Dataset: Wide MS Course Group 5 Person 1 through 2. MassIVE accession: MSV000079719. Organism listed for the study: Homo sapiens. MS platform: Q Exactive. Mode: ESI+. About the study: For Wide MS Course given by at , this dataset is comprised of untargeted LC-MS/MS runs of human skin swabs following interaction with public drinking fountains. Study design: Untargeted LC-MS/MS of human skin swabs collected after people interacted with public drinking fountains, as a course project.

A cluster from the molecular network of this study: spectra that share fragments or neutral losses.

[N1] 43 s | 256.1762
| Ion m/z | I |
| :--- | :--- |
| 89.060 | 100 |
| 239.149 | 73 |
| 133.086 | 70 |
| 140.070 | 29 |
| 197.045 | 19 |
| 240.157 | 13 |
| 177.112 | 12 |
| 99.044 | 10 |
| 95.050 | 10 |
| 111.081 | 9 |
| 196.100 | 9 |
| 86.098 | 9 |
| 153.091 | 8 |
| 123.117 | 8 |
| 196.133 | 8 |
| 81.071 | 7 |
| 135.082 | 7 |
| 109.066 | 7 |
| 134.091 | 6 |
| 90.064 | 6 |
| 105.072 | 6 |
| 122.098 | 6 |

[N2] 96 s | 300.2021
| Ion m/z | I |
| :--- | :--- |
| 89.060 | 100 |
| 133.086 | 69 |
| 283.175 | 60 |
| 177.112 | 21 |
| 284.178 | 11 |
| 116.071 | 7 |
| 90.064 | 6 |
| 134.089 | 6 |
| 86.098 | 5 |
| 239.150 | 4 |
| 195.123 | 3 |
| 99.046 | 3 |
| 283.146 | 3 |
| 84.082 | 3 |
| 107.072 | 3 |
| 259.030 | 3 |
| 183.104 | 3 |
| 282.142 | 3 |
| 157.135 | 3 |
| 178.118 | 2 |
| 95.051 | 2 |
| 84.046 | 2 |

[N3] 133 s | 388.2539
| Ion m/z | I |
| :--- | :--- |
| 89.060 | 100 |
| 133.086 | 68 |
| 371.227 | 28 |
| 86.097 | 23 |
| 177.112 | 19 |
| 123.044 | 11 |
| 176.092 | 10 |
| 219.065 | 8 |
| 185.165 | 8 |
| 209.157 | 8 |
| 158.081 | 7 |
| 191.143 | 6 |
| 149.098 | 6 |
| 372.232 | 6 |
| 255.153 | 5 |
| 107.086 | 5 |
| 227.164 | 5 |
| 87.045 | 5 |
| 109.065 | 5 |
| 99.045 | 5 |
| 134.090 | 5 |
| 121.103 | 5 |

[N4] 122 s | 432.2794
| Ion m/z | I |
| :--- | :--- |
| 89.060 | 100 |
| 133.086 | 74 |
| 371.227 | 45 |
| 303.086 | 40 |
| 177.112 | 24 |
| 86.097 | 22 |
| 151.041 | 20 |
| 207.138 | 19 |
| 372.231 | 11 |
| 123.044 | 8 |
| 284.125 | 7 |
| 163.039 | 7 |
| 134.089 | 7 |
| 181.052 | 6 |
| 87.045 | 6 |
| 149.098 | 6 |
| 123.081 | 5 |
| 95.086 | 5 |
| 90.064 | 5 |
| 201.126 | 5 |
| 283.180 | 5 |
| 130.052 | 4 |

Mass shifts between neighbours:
N3 - N2: 88.052 (+C4H8O2)
N2 - N1: 44.026 (+C2H4O)
N4 - N3: 44.026 (+C2H4O)

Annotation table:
N2: Hexaethylene glycol, OCCOCCOCCOCCOCCOCCO; C12H26O7, [M+NH4]+. No standard was run. Class: Organooxygen compounds.
N3: Ion formula C16H38NO9+; adduct and structure open. (p = 0.93)
N1: Ion formula C10H26NO6+; adduct and structure open. Class: Organooxygen compounds. (p = 1.00)
N4: Ion formula C18H42NO10+; adduct and structure open.
